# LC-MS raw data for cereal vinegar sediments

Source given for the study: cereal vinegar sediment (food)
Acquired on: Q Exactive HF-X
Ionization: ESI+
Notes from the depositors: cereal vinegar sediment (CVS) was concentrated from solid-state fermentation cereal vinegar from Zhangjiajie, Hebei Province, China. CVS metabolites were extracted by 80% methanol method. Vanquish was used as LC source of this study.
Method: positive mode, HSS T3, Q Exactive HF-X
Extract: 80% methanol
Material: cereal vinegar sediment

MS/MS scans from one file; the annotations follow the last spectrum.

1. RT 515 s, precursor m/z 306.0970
181.050 100 C9H9O4+ (loss of C6H7NO2)
288.087 77 C15H14NO5+ (loss of H2O)
70.066 69 C4H8N+
181.098 63
219.090 57 C12H13NO3+•
288.124 48
218.082 44 C12H12NO3+ (loss of C3H4O3)
260.093 41 C14H14NO4+ (loss of CH2O2)
262.156 41
108.045 39 C6H6NO+ (loss of C9H10O5)
2. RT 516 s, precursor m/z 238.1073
120.081 100 C8H10N+ (loss of C4H6O4)
192.102 43 C11H14NO2+ (loss of CH2O2)
166.087 13 C9H12NO2+ (loss of C3H4O2)
238.108 6 C12H16NO4+ precursor
192.066 4
196.098 4
220.097 3
178.106 2
142.087 2
178.087 2
3. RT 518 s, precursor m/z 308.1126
177.055 100 C10H9O3+ (loss of C5H9NO3)
270.032 21
225.035 21
308.115 10 C15H18NO6+ precursor
145.029 9 C9H5O2+ (loss of C6H13NO4)
263.140 8
86.097 7 C5H12N+
81.034 7 C5H5O+
262.107 7
97.029 7 C5H5O2+
4. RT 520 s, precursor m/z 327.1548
327.156 100 C15H23N2O6+ precursor
281.150 55 C14H21N2O4+ (loss of CH2O2)
168.066 47 C8H10NO3+ (loss of C7H13NO3)
253.155 24 C13H21N2O3+ (loss of C2H2O3)
297.145 16 C14H21N2O5+ (loss of CH2O)
299.161 14 C14H23N2O5+ (loss of CO)
152.107 10 C9H14NO+ (loss of C6H9NO5)
251.139 9 C13H19N2O3+ (loss of C2H4O3)
184.085 8 C8H12N2O3+•
235.145 7 C13H19N2O2+ (loss of C2H4O4)
5. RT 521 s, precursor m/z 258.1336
86.097 100 C5H12N+ (loss of C7H8O5)
216.103 53
132.102 44 C6H14NO2+ (loss of C6H6O3)
212.128 32 C11H18NO3+ (loss of CH2O2)
163.076 31 C10H11O2+ (loss of C2H9NO3)
72.081 20 C4H10N+ (loss of C8H10O5)
100.076 16 C5H10NO+ (loss of C7H10O4)
240.125 11 C12H18NO4+ (loss of H2O)
120.081 11 C8H10N+ (loss of C4H10O5)
126.055 11 C6H8NO2+ (loss of C6H12O3)
6. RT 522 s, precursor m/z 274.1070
256.097 100 C15H14NO3+ (loss of H2O)
274.108 94 C15H16NO4+ precursor
158.061 66 C10H8NO+ (loss of C5H8O3)
186.056 59 C11H8NO2+ (loss of C4H8O2)
214.087 56 C13H12NO2+ (loss of C2H4O2)
238.087 38 C15H12NO2+ (loss of 2 H2O)
151.076 25 C9H11O2+ (loss of C6H5NO2)
81.034 24 C5H5O+ (loss of C10H11NO3)
228.103 17 C14H14NO2+ (loss of CH2O2)
186.092 16 C12H12NO+ (loss of C3H4O3)
7. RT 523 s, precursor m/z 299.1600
86.097 100 C5H12N+
281.151 87 C14H21N2O4+ (loss of H2O)
253.098 58
70.066 50 C4H8N+
254.140 42 C13H20NO4+ (loss of CH3NO)
140.071 38 C7H10NO2+ (loss of C7H13NO3)
186.076 36 C8H12NO4+ (loss of C6H11NO)
116.071 33 C5H10NO2+ (loss of C9H13NO3)
253.156 31 C13H21N2O3+ (loss of CH2O2)
168.065 28 C8H10NO3+ (loss of C6H13NO2)
8. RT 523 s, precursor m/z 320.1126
274.108 100 C15H16NO4+ (loss of CH2O2)
256.097 96 C15H14NO3+ (loss of CH2O2 + H2O)
260.092 51 C14H14NO4+ (loss of C2H4O2)
230.118 43 C14H16NO2+ (loss of C2H2O4)
302.104 41 C16H16NO5+ (loss of H2O)
204.103 36 C12H14NO2+ (loss of C4H4O4)
320.114 28 C16H18NO6+ precursor
110.060 13 C6H8NO+
70.066 11 C4H8N+
120.081 8 C8H10N+

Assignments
1 (306.0970): Composition C15H16NO6+; not identified further.
2 (238.1073): Composition C12H16NO4+; not identified further. Likely class: Carboxylic acids and derivatives.
3 (308.1126): Composition C15H18NO6+; not identified further. Confidence 1.00.
4 (327.1548): C15H23N2O6+; most likely C15H22N2O6 as [M+H]+. No structure assigned. Likely class: Carboxylic acids and derivatives.
5 (258.1336): C12H20NO5+; most likely C12H19NO5 as [M+H]+. No structure assigned. Likely class: Carboxylic acids and derivatives. Confidence 0.95.
6 (274.1070): Composition C15H16NO4+; not identified further. Confidence 1.00.
7 (299.1600): C14H23N2O5+; most likely C14H22N2O5 as [M+H]+. No structure assigned. Confidence 0.95.
8 (320.1126): Composition C16H18NO6+; not identified further. Confidence 1.00.
